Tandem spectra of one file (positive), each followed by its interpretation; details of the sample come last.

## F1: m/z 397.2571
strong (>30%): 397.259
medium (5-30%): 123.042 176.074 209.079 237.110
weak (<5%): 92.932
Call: Unknown. RT 4.2 min.

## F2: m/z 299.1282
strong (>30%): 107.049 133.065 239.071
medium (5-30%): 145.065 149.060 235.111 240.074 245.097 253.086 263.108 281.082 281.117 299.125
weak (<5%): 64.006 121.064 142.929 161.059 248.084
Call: Neutral formula C18H18O4 ([M+H]+); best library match Enterolactone, SMILES O=C1OCC(Cc2cccc(O)c2)C1Cc1cccc(O)c1. RT 4.2 min.
Assigned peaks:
107.049 C7H7O+ (piece *Cc1cccc(O)c1)
121.064 C8H9O+
133.065 C9H9O+
145.065 C10H9O+
149.060 C9H9O2+
235.111 C17H15O+ (CH2O2 + H2O lost)
245.097 C18H13O+ (3 H2O lost)
263.108 C18H15O2+ (2 H2O lost)
281.117 C18H17O3+ (H2O lost)
299.125 C18H19O4+ (precursor)

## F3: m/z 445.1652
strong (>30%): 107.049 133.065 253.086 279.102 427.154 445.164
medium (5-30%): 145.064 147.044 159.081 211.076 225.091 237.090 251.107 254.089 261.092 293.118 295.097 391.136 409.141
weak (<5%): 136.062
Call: C27H25O6+; most likely C27H24O6 as [M+H]+. No structure assigned. RT 4.2 min.
Assigned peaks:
107.049 C7H7O+
133.065 C9H9O+
145.064 C10H9O+
147.044 C9H7O2+
159.081 C11H11O+
211.076 C14H11O2+
225.091 C15H13O2+
237.090 C16H13O2+
251.107 C17H15O2+
253.086 C16H13O3+
261.092 C18H13O2+
279.102 C18H15O3+
293.118 C19H17O3+
295.097 C18H15O4+
427.154 C27H23O5+ (H2O lost)
445.164 C27H25O6+ (precursor)

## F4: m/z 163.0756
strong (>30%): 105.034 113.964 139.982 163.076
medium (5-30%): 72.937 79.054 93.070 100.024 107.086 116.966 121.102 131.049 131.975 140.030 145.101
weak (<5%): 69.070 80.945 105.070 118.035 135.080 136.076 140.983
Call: Ion formula C10H11O2+; adduct and structure open. RT 4.2 min.
Assigned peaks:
79.054 C6H7+ (C4H4O2 lost)
93.070 C7H9+ (C3H2O2 lost)
105.034 C7H5O+ (C3H6O lost)
105.070 C8H9+ (C2H2O2 lost)
107.086 C8H11+ (C2O2 lost)
131.049 C9H7O+ (CH4O lost)
135.080 C9H11O+ (CO lost)
163.076 C10H11O2+ (precursor)
Possible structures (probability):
0.05 3-hydroxypropyl benzoate, O=C(OCCCO)c1ccccc1 as [M+H-H2O]+
0.05 Benzoylacetone, CC(=O)CC(=O)c1ccccc1 as [M+H]+
0.04 Allyl benzoate, C=CCOC(=O)c1ccccc1 as [M+H]+
0.86 none of these

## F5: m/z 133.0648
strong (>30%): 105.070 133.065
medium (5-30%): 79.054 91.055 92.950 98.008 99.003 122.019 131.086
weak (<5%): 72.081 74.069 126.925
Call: Ion formula C9H9O+; adduct and structure open. RT 4.3 min.
Assigned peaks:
79.054 C6H7+ (C3H2O lost)
91.055 C7H7+ (C2H2O lost)
105.070 C8H9+ (CO lost)
133.065 C9H9O+ (precursor)

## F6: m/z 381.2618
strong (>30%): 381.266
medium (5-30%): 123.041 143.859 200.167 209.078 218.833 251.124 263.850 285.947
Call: Unknown. RT 4.3 min.

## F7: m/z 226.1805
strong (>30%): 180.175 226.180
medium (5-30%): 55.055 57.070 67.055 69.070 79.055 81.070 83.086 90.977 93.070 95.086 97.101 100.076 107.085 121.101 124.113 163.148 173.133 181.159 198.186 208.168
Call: Ion formula C13H24NO2+; adduct and structure open. RT 4.3 min.
Assigned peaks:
55.055 C4H7+
57.070 C4H9+
67.055 C5H7+
69.070 C5H9+
79.055 C6H7+
81.070 C6H9+
83.086 C6H11+
93.070 C7H9+
95.086 C7H11+
97.101 C7H13+
100.076 C5H10NO+
107.085 C8H11+
121.101 C9H13+
124.113 C8H14N+
163.148 C12H19+ (CH5NO2 lost)
173.133 C13H17+ (2 H2O + NH3 lost)
180.175 C12H22N+ (CH2O2 lost)
181.159 C12H21O+ (CH3NO lost)
198.186 C12H24NO+ (CO lost)
226.180 C13H24NO2+ (precursor)

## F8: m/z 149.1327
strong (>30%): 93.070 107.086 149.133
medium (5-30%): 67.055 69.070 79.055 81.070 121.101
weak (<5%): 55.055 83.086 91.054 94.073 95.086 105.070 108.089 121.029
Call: Ion formula C11H17+; adduct and structure open. RT 4.4 min.
Assigned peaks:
55.055 C4H7+ (C7H10 lost)
67.055 C5H7+ (C6H10 lost)
69.070 C5H9+ (C6H8 lost)
79.055 C6H7+ (C5H10 lost)
81.070 C6H9+ (C5H8 lost)
91.054 C7H7+ (C4H10 lost)
93.070 C7H9+ (C4H8 lost)
95.086 C7H11+ (C4H6 lost)
107.086 C8H11+ (C3H6 lost)
121.101 C9H13+ (C2H4 lost)
149.133 C11H17+ (precursor)

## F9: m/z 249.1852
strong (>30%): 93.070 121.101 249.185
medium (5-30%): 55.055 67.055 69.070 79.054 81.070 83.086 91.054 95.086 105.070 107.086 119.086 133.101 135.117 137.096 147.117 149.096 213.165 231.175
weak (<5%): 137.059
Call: Ion formula C16H25O2+; adduct and structure open. RT 4.4 min.
Assigned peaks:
55.055 C4H7+
67.055 C5H7+
69.070 C5H9+
79.054 C6H7+
81.070 C6H9+
83.086 C6H11+
91.054 C7H7+
93.070 C7H9+
95.086 C7H11+
105.070 C8H9+
107.086 C8H11+
119.086 C9H11+
121.101 C9H13+
133.101 C10H13+
135.117 C10H15+
137.059 C8H9O2+
137.096 C9H13O+
147.117 C11H15+
149.096 C10H13O+
213.165 C16H21+ (2 H2O lost)
231.175 C16H23O+ (H2O lost)
249.185 C16H25O2+ (precursor)

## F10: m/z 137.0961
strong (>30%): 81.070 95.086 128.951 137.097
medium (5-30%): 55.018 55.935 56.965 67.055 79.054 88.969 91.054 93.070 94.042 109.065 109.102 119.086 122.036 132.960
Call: Ion formula C9H13O+; adduct and structure open. RT 4.4 min.
Assigned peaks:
55.018 C3H3O+ (C6H10 lost)
67.055 C5H7+ (C4H6O lost)
79.054 C6H7+ (C3H6O lost)
81.070 C6H9+ (C3H4O lost)
91.054 C7H7+ (C2H6O lost)
93.070 C7H9+ (C2H4O lost)
94.042 C6H6O+•
95.086 C7H11+ (C2H2O lost)
109.065 C7H9O+ (C2H4 lost)
109.102 C8H13+ (CO lost)
119.086 C9H11+ (H2O lost)
137.097 C9H13O+ (precursor)

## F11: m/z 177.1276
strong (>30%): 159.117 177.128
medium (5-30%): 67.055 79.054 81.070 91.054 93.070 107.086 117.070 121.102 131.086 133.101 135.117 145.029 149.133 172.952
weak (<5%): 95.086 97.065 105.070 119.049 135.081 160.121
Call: Ion formula C12H17O+; adduct and structure open. RT 4.5 min.
Assigned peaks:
67.055 C5H7+
79.054 C6H7+ (C6H10O lost)
81.070 C6H9+ (C6H8O lost)
91.054 C7H7+ (C5H10O lost)
93.070 C7H9+ (C5H8O lost)
95.086 C7H11+ (C5H6O lost)
97.065 C6H9O+ (C6H8 lost)
105.070 C8H9+ (C4H8O lost)
107.086 C8H11+ (C4H6O lost)
117.070 C9H9+ (C3H8O lost)
119.049 C8H7O+ (C4H10 lost)
121.102 C9H13+ (C3H4O lost)
131.086 C10H11+ (C2H6O lost)
133.101 C10H13+ (C2H4O lost)
135.081 C9H11O+ (C3H6 lost)
135.117 C10H15+ (C2H2O lost)
149.133 C11H17+ (CO lost)
159.117 C12H15+ (H2O lost)
177.128 C12H17O+ (precursor)

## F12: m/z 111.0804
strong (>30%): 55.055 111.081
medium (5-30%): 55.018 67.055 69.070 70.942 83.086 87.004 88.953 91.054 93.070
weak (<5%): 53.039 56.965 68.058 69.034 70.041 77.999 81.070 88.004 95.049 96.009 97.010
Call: Ion formula C7H11O+; adduct and structure open. RT 4.5 min.
Assigned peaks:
53.039 C4H5+ (C3H6O lost)
55.018 C3H3O+ (C4H8 lost)
55.055 C4H7+ (C3H4O lost)
67.055 C5H7+ (C2H4O lost)
69.034 C4H5O+ (C3H6 lost)
69.070 C5H9+ (C2H2O lost)
81.070 C6H9+ (CH2O lost)
83.086 C6H11+ (CO lost)
93.070 C7H9+ (H2O lost)
95.049 C6H7O+ (CH4 lost)
111.081 C7H11O+ (precursor)

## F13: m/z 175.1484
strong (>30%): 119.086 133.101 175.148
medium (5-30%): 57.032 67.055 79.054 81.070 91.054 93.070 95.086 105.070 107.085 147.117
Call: Ion formula C13H19+; adduct and structure open. RT 4.7 min.
Assigned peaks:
67.055 C5H7+
79.054 C6H7+ (C7H12 lost)
81.070 C6H9+ (C7H10 lost)
91.054 C7H7+ (C6H12 lost)
93.070 C7H9+ (C6H10 lost)
95.086 C7H11+ (C6H8 lost)
105.070 C8H9+ (C5H10 lost)
107.085 C8H11+ (C5H8 lost)
119.086 C9H11+ (C4H8 lost)
133.101 C10H13+ (C3H6 lost)
147.117 C11H15+ (C2H4 lost)
175.148 C13H19+ (precursor)
Possible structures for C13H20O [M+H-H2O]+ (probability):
0.12 2,5,5-trimethyl-1,3,6,7-tetrahydronaphthalen-2-ol, CC1(O)CC=C2C(=CCCC2(C)C)C1
0.03 CC1=CC2=CC(O)CC(C)(C)C2CC1 (in silico)
0.85 none of these

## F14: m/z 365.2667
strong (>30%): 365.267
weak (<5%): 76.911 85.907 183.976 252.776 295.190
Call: No annotation. RT 4.8 min.

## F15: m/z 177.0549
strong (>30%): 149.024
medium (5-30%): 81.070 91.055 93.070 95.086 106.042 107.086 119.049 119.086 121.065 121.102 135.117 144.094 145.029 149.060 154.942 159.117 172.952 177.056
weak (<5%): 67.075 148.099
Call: Ion formula C10H9O3+; adduct and structure open. RT 4.9 min.
Assigned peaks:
91.055 C7H7+ (C3H2O3 lost)
93.070 C7H9+ (C3O3 lost)
119.049 C8H7O+ (C2H2O2 lost)
121.065 C8H9O+ (C2O2 lost)
145.029 C9H5O2+ (CH4O lost)
149.024 C8H5O3+ (C2H4 lost)
149.060 C9H9O2+ (CO lost)
177.056 C10H9O3+ (precursor)
Possible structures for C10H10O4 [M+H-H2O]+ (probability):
0.18 Monoethyl phthalate, CCOC(=O)c1ccccc1C(=O)O
0.82 none of these

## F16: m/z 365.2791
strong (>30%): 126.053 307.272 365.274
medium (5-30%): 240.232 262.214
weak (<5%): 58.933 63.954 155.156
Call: Unknown. RT 4.9 min.

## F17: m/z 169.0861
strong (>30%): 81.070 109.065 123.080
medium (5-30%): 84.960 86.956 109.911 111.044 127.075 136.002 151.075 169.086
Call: Level 3: related to the [M+H-H2O]+ ion of Vanylglycol, COc1cc(C(O)CO)ccc1O, with +H2 (+2.0157 Da). Ion formula C9H13O3+. Treat the relationship as a lead only. RT 5.0 min.
Assigned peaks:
81.070 C6H9+ (C3H4O3 lost)
109.065 C7H9O+ (C2H4O2 lost)
111.044 C6H7O2+ (C3H6O lost)
123.080 C8H11O+ (CH2O2 lost)
127.075 C7H11O2+ (C2H2O lost)
151.075 C9H11O2+ (H2O lost)
169.086 C9H13O3+ (precursor)

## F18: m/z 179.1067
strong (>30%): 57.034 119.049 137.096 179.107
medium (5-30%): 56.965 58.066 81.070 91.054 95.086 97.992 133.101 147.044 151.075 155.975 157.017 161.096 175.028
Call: C11H15O2+; most likely C11H14O2 as [M+H]+. No structure assigned. RT 5.0 min.
Assigned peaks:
57.034 C3H5O+
81.070 C6H9+ (C5H6O2 lost)
91.054 C7H7+ (C4H8O2 lost)
95.086 C7H11+ (C4H4O2 lost)
119.049 C8H7O+ (C3H8O lost)
133.101 C10H13+ (CH2O2 lost)
137.096 C9H13O+ (C2H2O lost)
151.075 C9H11O2+ (C2H4 lost)
161.096 C11H13O+ (H2O lost)
179.107 C11H15O2+ (precursor)
Possible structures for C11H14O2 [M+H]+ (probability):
0.17 1-phenylethyl propionate, CCC(=O)OC(C)c1ccccc1
0.04 hazakacin, CCC(=O)C(O)Cc1ccccc1
0.79 none of these

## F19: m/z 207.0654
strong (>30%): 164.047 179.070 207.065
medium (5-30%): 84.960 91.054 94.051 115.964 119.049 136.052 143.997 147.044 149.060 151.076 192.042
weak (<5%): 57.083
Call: C11H11O4+; most likely C11H10O4 as [M+H]+. No structure assigned. RT 5.0 min.
Assigned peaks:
91.054 C7H7+
119.049 C8H7O+ (C3H4O3 lost)
136.052 C8H8O2+•
147.044 C9H7O2+ (C2H4O2 lost)
149.060 C9H9O2+ (C2H2O2 lost)
151.076 C9H11O2+ (C2O2 lost)
164.047 C9H8O3+•
179.070 C10H11O3+ (CO lost)
192.042 C10H8O4+•
207.065 C11H11O4+ (precursor)

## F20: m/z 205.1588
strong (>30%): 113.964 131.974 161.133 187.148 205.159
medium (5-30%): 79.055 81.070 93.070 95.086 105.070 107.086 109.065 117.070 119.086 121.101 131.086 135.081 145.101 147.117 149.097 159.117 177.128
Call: Ion formula C14H21O+; adduct and structure open. RT 5.1 min.
Assigned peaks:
79.055 C6H7+
81.070 C6H9+
93.070 C7H9+
95.086 C7H11+
105.070 C8H9+
107.086 C8H11+ (C6H10O lost)
109.065 C7H9O+ (C7H12 lost)
117.070 C9H9+ (C5H12O lost)
119.086 C9H11+ (C5H10O lost)
121.101 C9H13+ (C5H8O lost)
131.086 C10H11+ (C4H10O lost)
135.081 C9H11O+ (C5H10 lost)
145.101 C11H13+ (C3H8O lost)
147.117 C11H15+ (C3H6O lost)
149.097 C10H13O+ (C4H8 lost)
159.117 C12H15+ (C2H6O lost)
161.133 C12H17+ (C2H4O lost)
177.128 C12H17O+ (C2H4 lost)
187.148 C14H19+ (H2O lost)
205.159 C14H21O+ (precursor)

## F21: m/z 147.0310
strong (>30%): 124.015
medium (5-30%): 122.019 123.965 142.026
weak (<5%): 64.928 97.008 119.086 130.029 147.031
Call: No confident match or formula. RT 5.2 min.

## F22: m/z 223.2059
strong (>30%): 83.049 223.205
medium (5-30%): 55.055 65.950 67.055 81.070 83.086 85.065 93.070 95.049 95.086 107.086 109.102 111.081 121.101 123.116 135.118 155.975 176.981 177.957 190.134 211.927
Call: Ion formula C15H27O+; adduct and structure open. RT 5.2 min.
Assigned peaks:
55.055 C4H7+
67.055 C5H7+
81.070 C6H9+
83.049 C5H7O+
83.086 C6H11+
85.065 C5H9O+
93.070 C7H9+
95.049 C6H7O+
95.086 C7H11+
107.086 C8H11+
109.102 C8H13+
111.081 C7H11O+
121.101 C9H13+
123.116 C9H15+
135.118 C10H15+ (C5H12O lost)
223.205 C15H27O+ (precursor)

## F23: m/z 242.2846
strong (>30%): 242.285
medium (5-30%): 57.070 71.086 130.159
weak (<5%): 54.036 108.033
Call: Ion formula C16H36N+; adduct and structure open. Class: Organonitrogen compounds. RT 5.4 min.
Assigned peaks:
57.070 C4H9+
71.086 C5H11+
130.159 C8H20N+
242.285 C16H36N+ (precursor)

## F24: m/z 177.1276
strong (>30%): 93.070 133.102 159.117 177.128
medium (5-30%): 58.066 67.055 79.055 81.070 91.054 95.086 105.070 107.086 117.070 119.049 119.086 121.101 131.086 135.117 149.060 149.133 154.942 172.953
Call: Ion formula C12H17O+; adduct and structure open. RT 5.4 min.
Assigned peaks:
67.055 C5H7+
79.055 C6H7+ (C6H10O lost)
81.070 C6H9+ (C6H8O lost)
91.054 C7H7+ (C5H10O lost)
93.070 C7H9+ (C5H8O lost)
95.086 C7H11+ (C5H6O lost)
105.070 C8H9+ (C4H8O lost)
107.086 C8H11+ (C4H6O lost)
117.070 C9H9+ (C3H8O lost)
119.049 C8H7O+ (C4H10 lost)
119.086 C9H11+ (C3H6O lost)
121.101 C9H13+ (C3H4O lost)
131.086 C10H11+ (C2H6O lost)
133.102 C10H13+ (C2H4O lost)
135.117 C10H15+ (C2H2O lost)
149.133 C11H17+ (CO lost)
159.117 C12H15+ (H2O lost)
177.128 C12H17O+ (precursor)

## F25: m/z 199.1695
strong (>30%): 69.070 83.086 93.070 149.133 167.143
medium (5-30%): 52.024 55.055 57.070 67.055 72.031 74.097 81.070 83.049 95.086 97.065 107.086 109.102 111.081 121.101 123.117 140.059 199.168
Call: Ion formula C12H23O2+; adduct and structure open. RT 5.4 min.
Assigned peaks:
55.055 C4H7+
57.070 C4H9+
67.055 C5H7+
69.070 C5H9+
81.070 C6H9+
83.049 C5H7O+
83.086 C6H11+
93.070 C7H9+
95.086 C7H11+
97.065 C6H9O+
107.086 C8H11+ (C4H12O2 lost)
109.102 C8H13+ (C4H10O2 lost)
111.081 C7H11O+ (C5H12O lost)
121.101 C9H13+ (C3H10O2 lost)
123.117 C9H15+ (C3H8O2 lost)
149.133 C11H17+ (CH6O2 lost)
167.143 C11H19O+ (CH4O lost)
199.168 C12H23O2+ (precursor)

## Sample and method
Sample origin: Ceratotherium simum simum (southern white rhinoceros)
Acquired on: Q Exactive
Study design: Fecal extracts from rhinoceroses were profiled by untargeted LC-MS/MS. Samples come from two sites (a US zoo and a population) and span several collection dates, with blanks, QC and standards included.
Material: feces
Latitude and longitude as deposited: 32.88 N, 117.23 W
Setting: zoo
Extract: methanol-water (1:1)
Method: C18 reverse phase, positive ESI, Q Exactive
Health: healthy
Sex: female
Title: SD Zoo - Rhino fecal samples 2019
